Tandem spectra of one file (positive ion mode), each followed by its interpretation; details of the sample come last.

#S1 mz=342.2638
0-4%	120.0557; 325.1772; 81.0703; 300.1320; 133.0646; 264.1124; 307.1656; 149.0957; 107.0857; 121.1014; 105.0701; 89.0599; 93.0703; 69.0704; 97.0655; 71.0497; 154.1227; 123.0808
4-15%	57.0706 [C4H9+]; 99.0445 [C5H7O2+]; 75.1002
50-100%	74.0970 [C4H12N+]
Result: Composition C19H36NO4+; not identified further. Confidence 0.97. Retention 309 s.

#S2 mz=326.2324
0-4%	155.0313; 238.1800; 125.0962; 60.0450; 110.0964; 81.0705; 279.1200; 105.0700; 107.0856; 168.1386; 91.0547; 114.0913; 109.1012
4-15%	151.1117 [C10H15O+ (C8H17NO3 lost)]; 57.0705 [C4H9+]; 196.1698 [C12H22NO+ (C6H10O3 lost)]; 75.1002
15-50%	93.0703 [C7H9+]; 133.1012 [C10H13+ (C8H19NO4 lost)]
50-100%	74.0970 [C4H12N+]
Result: Composition C18H32NO4+; not identified further. Confidence 0.94. Retention 311 s.

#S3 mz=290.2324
4-15%	114.0916 [C6H12NO+ (C9H20O3 lost)]; 70.0657 [C4H8N+]; 88.0762 [C4H10NO+]; 186.1569; 163.1330 [C8H19O3+ (C7H13NO lost)]; 120.0557; 133.1057; 81.0705 [C6H9+]; 57.0705 [C4H9+]; 71.0862 [C5H11+]; 59.0498 [C3H7O+]; 107.0708 [C4H11O3+ (C11H21NO lost)]; 55.0549 [C4H7+]; 99.0445 [C5H7O2+ (C10H25NO2 lost)]; 93.0704 [C7H9+ (C8H23NO4 lost)]; 95.0859 [C7H11+ (C8H21NO4 lost)]; 107.0855 [C8H11+ (C7H21NO4 lost)]
15-50%	69.0341 [C4H5O+]; 290.2328 [C15H32NO4+ (precursor)]; 113.0599 [C6H9O2+ (C9H23NO2 lost)]
50-100%	132.1020 [C6H14NO2+ (C9H18O2 lost)]; 185.1536 [C11H21O2+ (C4H11NO2 lost)]
Result: Likely formula C15H31NO4 ([M+H]+, ion C15H32NO4+). Confidence 0.95. Retention 312 s.
Possible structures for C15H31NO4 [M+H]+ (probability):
- 0.18 CCCCCCCCC(=O)OCCN(CCO)CCO (in silico)
- 0.82 not listed

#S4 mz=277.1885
4-15%	81.0704 [C6H9+ (C8H17N2NaO2 lost)]; 113.0597 [C6H9O2+ (C8H17N2Na lost)]; 95.0859 [C7H11+ (C7H15N2NaO2 lost)]; 257.1045; 67.0549 [C5H7+]; 121.1011 [C9H13+ (C5H13N2NaO2 lost)]; 93.0702 [C7H9+ (C7H17N2NaO2 lost)]; 105.0703 [C8H9+ (C6H17N2NaO2 lost)]; 109.1012 [C8H13+ (C6H13N2NaO2 lost)]; 91.0547 [C7H7+ (C7H19N2NaO2 lost)]; 57.0706 [C4H9+]; 107.0858 [C8H11+ (C6H15N2NaO2 lost)]; 55.0548 [C4H7+]; 83.0496 [C5H7O+ (C9H19N2NaO lost)]; 137.0962 [C9H13O+ (C5H13N2NaO lost)]; 221.0089; 109.0649 [C7H9O+ (C7H17N2NaO lost)]; 220.9857; 151.0748; 119.0856 [C9H11+ (C5H15N2NaO2 lost)]
15-50%	69.0341 [C4H5O+]
50-100%	277.1885 [C14H26N2NaO2+ (precursor)]
Result: Composition C14H26N2NaO2+; not identified further. This ion alone may not settle the call. Confidence 0.94. Retention 312 s.

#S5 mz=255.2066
0-4%	115.0754; 56.0502; 239.1838; 97.0651; 83.0860; 109.1014; 149.1326; 161.1326; 168.1737; 107.0859; 178.1587; 83.0495; 71.0495; 141.0910
4-15%	69.0705 [C5H9+ (C9H18N2O2 lost)]; 197.1729; 213.1960 [C12H25N2O+ (C2H2O lost)]; 95.0859 [C7H11+ (C7H16N2O2 lost)]; 81.0705 [C6H9+ (C8H18N2O2 lost)]; 67.0549 [C5H7+ (C9H20N2O2 lost)]
15-50%	238.1800 [C14H24NO2+ (NH3 lost)]
50-100%	196.1695 [C12H22NO+ (C2H5NO lost)]
Result: Composition C14H27N2O2+; not identified further. Confidence 0.96. Retention 312 s.

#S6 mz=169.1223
4-15%	97.0078; 130.9668; 133.1009 [C10H13+ (2 H2O lost)]; 109.0651 [C7H9O+ (C3H8O lost)]
15-50%	99.0808 [C6H11O+ (C4H6O lost)]; 81.0705 [C6H9+ (C4H8O2 lost)]; 67.0548 [C5H7+ (C5H10O2 lost)]; 109.1014 [C8H13+ (C2H4O2 lost)]; 148.9773; 83.0861 [C6H11+ (C4H6O2 lost)]; 128.9509; 55.0549 [C4H7+ (C6H10O2 lost)]; 69.0706 [C5H9+ (C5H8O2 lost)]; 146.9614; 95.0859 [C7H11+ (C3H6O2 lost)]; 107.0859 [C8H11+ (C2H6O2 lost)]; 57.0705 [C4H9+ (C6H8O2 lost)]
50-100%	141.1275 [C9H17O+ (CO lost)]; 89.0715; 72.0450; 71.0862 [C5H11+ (C5H6O2 lost)]; 71.0498 [C4H7O+ (C6H10O lost)]
Result: Composition C10H17O2+; not identified further. Confidence 1.00. Retention 314 s.

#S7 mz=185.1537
4-15%	55.0549 [C4H7+ (C7H14O2 lost)]; 95.0861 [C7H11+ (C4H10O2 lost)]; 57.0706 [C4H9+ (C7H12O2 lost)]; 110.1049; 123.1174 [C9H15+ (C2H6O2 lost)]; 79.0550 [C6H7+ (C5H14O2 lost)]; 97.1016 [C7H13+ (C4H8O2 lost)]; 55.9351; 57.0342 [C3H5O+ (C8H16O lost)]; 150.1357
15-50%	185.1535 [C11H21O2+ (precursor)]; 93.0704 [C7H9+ (C4H12O2 lost)]; 107.0859 [C8H11+ (C3H10O2 lost)]; 81.0705 [C6H9+ (C5H12O2 lost)]; 71.0498 [C4H7O+ (C7H14O lost)]; 149.1324 [C11H17+ (2 H2O lost)]; 69.0705 [C5H9+ (C6H12O2 lost)]; 85.0654 [C5H9O+ (C6H12O lost)]; 83.0861 [C6H11+ (C5H10O2 lost)]; 121.1016 [C9H13+ (C2H8O2 lost)]
50-100%	109.1015 [C8H13+ (C3H8O2 lost)]; 67.0549 [C5H7+ (C6H14O2 lost)]
Result: Likely formula C11H20O2 ([M+H]+, ion C11H21O2+). Confidence 0.91. Retention 314 s.

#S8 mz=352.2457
0-4%	135.0803; 133.0652; 128.1430; 96.0810; 107.0862
4-15%	218.1166; 91.0579; 73.0474; 285.0110; 57.0706 [C4H9+]; 138.0629; 205.0865; 69.0704 [C5H9+]; 81.0703 [C6H9+]; 303.3382; 95.0858 [C7H11+]; 109.1015 [C8H13+]
15-50%	137.0596 [C8H9O2+]; 151.0390
50-100%	81.0340 [C5H5O+]; 352.2466 [C18H35NNaO4+ (precursor)]; 74.0970 [C4H12N+]
Result: Composition C18H35NNaO4+; not identified further. This ion alone may not settle the call. Confidence 0.97. Retention 317 s.

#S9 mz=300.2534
0-4%	187.1117; 105.0702; 135.0802; 97.0655; 218.8751; 133.1018
4-15%	123.1170 [C9H15+ (C8H19NO3 lost)]; 197.1541 [C12H21O2+ (C5H13NO lost)]; 57.0707 [C4H9+]; 69.0708 [C5H9+]; 128.1435 [C8H18N+ (C9H16O3 lost)]; 218.8496; 81.0703 [C6H9+]; 75.1003; 93.0703 [C7H9+]; 109.1013 [C8H13+ (C9H21NO3 lost)]; 95.0859 [C7H11+]; 67.0548 [C5H7+]; 71.0498 [C4H7O+]; 120.0559
15-50%	132.1019 [C6H14NO2+ (C11H20O lost)]
50-100%	74.0970 [C4H12N+]
Result: Composition C17H34NO3+; not identified further. Confidence 1.00. Retention 320 s.

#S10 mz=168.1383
15-50%	109.1014 [C8H13+ (C2H5NO lost)]; 81.0704 [C6H9+ (C4H9NO lost)]; 67.0548 [C5H7+ (C5H11NO lost)]; 133.1012 [C10H13+ (H2O + NH3 lost)]; 128.9508; 83.0860 [C6H11+ (C4H7NO lost)]; 116.9663; 95.0859 [C7H11+ (C3H7NO lost)]; 71.0497 [C4H7O+ (C6H11N lost)]; 139.9821; 107.0858 [C8H11+ (C2H7NO lost)]; 123.1170 [C9H15+ (CH3NO lost)]; 69.0705 [C5H9+ (C5H9NO lost)]; 146.9613; 55.0549 [C4H7+ (C6H11NO lost)]; 148.0180; 109.0650 [C7H9O+ (C3H9N lost)]
50-100%	93.0703 [C7H9+ (C3H9NO lost)]; 89.0714; 110.0968 [C7H12N+ (C3H6O lost)]; 168.1382 [C10H18NO+ (precursor)]; 72.0450 [C3H6NO+ (C7H12 lost)]
Result: Composition C10H18NO+; not identified further. Confidence 0.97. Retention 321 s.

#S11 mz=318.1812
4-15%	139.1115 [C9H15O+ (C8H9N3O2 lost)]; 300.1703; 93.0704 [C7H9+]; 163.1122 [C11H15O+ (C6H9N3O2 lost)]; 95.0859 [C7H11+]; 107.0855 [C8H11+]; 119.0852 [C9H11+ (C8H13N3O3 lost)]; 318.1781; 92.0497 [C6H6N+]; 69.0703 [C5H9+]; 79.0547 [C6H7+]; 81.0701 [C6H9+]; 123.0801 [C8H11O+ (C9H13N3O2 lost)]; 219.1576; 181.1219; 97.0649 [C6H9O+]; 135.1165 [C10H15+ (C7H9N3O3 lost)]; 134.0596 [C8H8NO+ (C9H16N2O2 lost)]
15-50%	134.0711 [C7H8N3+ (C10H16O3 lost)]; 74.0970 [C4H12N+]; 121.1016 [C9H13+ (C8H11N3O3 lost)]
50-100%	120.0558 [C6H6N3+ (C11H18O3 lost)]
Result: C17H24N3O3+ fits the precursor and fragments; [M+H]+ of C17H23N3O3. Structure not assigned. Retention 323 s.

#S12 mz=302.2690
0-4%	109.1015; 107.0858; 149.0961; 75.1001; 85.0654; 171.0810; 121.1013; 67.0548; 90.9773; 175.0756; 105.0702; 223.9771
4-15%	120.0557; 132.1019; 57.0705 [C4H9+]; 81.0704 [C6H9+]; 95.0855 [C7H11+]; 59.0498 [C3H7O+]; 197.1537; 93.0703 [C7H9+]; 69.0704 [C5H9+]
50-100%	74.0970
Result: Composition C17H36NO3+; not identified further. Confidence 0.98. Retention 325 s.

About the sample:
Source given for the study: environmental samples
Acquired on: Q Exactive HF
Preparation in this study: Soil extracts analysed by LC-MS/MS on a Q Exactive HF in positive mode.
Method: positive mode LC-MS/MS, Q Exactive HF
Setting: forest
Material: forest soil
Dataset: Tuebingen Forest Soil Meta-Metabolome
Keywords: Soil, Meta-Metabolome
Repository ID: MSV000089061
